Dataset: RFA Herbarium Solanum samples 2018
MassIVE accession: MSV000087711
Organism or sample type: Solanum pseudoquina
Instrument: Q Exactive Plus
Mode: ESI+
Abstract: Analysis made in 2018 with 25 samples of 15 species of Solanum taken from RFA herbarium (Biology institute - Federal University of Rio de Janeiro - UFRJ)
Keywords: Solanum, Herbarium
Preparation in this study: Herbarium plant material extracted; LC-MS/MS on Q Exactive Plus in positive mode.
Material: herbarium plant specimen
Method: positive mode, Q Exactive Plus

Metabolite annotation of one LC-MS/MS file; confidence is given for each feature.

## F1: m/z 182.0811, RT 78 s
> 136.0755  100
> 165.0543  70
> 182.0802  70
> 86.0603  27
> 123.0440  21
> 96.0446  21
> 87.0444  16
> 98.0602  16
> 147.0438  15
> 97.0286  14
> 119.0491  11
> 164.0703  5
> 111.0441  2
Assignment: Tentative: Tyrosine (C9H11NO3, [M+H]+), NC(Cc1ccc(O)cc1)C(=O)O, or a close isomer. Belongs to Carboxylic acids and derivatives.

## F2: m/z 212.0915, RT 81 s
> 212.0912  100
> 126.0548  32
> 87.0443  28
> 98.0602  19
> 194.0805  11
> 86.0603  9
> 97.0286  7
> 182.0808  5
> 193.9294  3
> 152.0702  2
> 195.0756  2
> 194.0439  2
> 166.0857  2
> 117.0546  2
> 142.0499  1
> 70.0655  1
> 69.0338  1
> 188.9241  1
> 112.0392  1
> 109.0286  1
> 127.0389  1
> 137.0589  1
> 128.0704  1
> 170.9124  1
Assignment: The ion is C10H14NO4+. (p = 1.00)

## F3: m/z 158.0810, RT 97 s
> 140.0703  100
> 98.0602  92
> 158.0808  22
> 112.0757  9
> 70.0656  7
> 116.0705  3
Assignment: Ion C7H12NO3+, likely [M+H]+ of C7H11NO3; structure open. (p = 0.92).
Possible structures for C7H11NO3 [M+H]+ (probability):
- N-acetylproline, CC(=O)N1CCCC1C(=O)O (0.36)
- 3-acetyl-4-hydroxy-5-methylpyrrolidin-2-one, CC(=O)C1C(=O)NC(C)C1O (0.03)
- something else (0.61)

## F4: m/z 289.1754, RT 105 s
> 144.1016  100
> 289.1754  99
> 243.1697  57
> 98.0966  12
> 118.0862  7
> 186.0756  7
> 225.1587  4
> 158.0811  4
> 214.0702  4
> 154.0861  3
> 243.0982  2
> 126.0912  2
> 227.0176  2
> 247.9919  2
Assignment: Ion C13H25N2O5+, likely [M+H]+ of C13H24N2O5; structure open. Likely class: Carboxylic acids and derivatives. (p = 0.99)

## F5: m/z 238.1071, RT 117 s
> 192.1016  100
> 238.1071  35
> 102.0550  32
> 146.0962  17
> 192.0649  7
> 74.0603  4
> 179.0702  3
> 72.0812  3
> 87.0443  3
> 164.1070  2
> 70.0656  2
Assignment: Ion C12H16NO4+, likely [M+H]+ of C12H15NO4; structure open. Likely class: Carboxylic acids and derivatives. (p = 0.94).
Possible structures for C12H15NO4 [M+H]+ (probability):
- 1-carboxyethylphenylalanine, CC(NC(Cc1ccccc1)C(=O)O)C(=O)O (0.30)
- something else (0.70)

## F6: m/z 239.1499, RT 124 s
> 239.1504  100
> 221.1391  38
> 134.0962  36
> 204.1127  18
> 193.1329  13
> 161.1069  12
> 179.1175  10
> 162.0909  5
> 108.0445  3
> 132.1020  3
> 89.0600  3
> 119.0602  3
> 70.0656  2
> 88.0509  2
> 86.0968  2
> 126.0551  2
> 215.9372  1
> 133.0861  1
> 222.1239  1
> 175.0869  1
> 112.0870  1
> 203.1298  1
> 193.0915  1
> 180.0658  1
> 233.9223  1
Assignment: The ion is C11H19N4O2+. (p = 0.93)

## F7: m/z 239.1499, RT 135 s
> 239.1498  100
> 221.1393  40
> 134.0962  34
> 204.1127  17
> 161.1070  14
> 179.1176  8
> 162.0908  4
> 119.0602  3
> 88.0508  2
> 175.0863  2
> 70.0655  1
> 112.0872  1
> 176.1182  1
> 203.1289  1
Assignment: The ion is C11H19N4O2+. (p = 0.93)

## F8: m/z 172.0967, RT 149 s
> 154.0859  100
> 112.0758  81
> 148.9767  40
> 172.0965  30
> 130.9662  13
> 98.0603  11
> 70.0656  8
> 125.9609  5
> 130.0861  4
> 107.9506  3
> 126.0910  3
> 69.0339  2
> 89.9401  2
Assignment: Ion C8H14NO3+, likely [M+H]+ of C8H13NO3; structure open. (p = 0.92)
